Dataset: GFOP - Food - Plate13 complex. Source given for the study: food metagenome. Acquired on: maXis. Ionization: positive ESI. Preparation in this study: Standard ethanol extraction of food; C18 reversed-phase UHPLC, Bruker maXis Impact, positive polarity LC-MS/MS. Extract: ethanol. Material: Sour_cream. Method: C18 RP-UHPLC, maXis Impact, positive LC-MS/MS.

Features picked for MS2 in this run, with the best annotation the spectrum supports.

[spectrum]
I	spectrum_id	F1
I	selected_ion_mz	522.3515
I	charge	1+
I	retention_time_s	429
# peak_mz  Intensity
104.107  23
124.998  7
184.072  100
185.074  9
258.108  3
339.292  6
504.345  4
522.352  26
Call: Lipid: LPC 18:1 (C26H52NO7P, [M+H]+).
Fragment ions: 104.107 = C5H14NO+; 124.998 = C2H6O4P+; 184.072 = C5H15NO4P+; 522.352 = C26H53NO7P+ precursor

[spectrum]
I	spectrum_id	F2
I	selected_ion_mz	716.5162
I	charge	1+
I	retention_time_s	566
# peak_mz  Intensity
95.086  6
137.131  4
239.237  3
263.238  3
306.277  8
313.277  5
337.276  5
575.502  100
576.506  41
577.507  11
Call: Likely formula C39H74NO8P ([M+H]+, ion C39H75NO8P+).
Fragment ions: 95.086 = C7H11+; 306.277 = C20H36NO+; 575.502 = C37H67O4+ loss of C2H8NO4P

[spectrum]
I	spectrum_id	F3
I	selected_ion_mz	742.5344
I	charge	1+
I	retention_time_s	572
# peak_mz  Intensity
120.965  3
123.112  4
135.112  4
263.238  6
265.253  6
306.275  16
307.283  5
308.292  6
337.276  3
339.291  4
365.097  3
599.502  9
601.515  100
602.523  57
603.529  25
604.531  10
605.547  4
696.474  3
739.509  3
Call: phosphatidylethanolamine; PE 36:3; C41H76NO8P; [M+H]+. Sum composition; the individual chains are not resolved.
Fragment ions: 263.238 = C18H31O+; 265.253 = C18H33O+; 306.275 = C20H36NO+; 308.292 = C20H38NO+; 599.502 = C39H67O4+ loss of C2H10NO4P; 601.515 = C39H69O4+ loss of C2H8NO4P; 602.523 = C35H73NO4P+ loss of C6H4O4

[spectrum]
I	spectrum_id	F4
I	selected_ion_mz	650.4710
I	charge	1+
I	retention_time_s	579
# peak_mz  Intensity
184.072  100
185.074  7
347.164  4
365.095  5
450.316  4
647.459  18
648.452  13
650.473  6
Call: Fragments are those of a phosphatidylcholine. Mass fits PC 26:0, C34H68NO8P, as [M+H]+. Sum composition; the individual chains are not resolved.
Fragment ions: 184.072 = C5H15NO4P+; 650.473 = C34H69NO8P+ precursor

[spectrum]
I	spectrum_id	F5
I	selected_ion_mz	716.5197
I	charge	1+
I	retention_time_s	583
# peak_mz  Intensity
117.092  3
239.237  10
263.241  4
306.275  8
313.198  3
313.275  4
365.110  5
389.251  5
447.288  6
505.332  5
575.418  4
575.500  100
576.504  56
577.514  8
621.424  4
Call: PE 34:2, C39H74NO8P, [M+H]+; phosphatidylethanolamine by its class-specific fragments.
Fragment ions: 239.237 = C16H31O+; 306.275 = C20H36NO+; 505.332 = C26H50O7P+; 575.500 = C37H67O4+ loss of C2H8NO4P; 576.504 = C33H71NO4P+ loss of C6H4O4
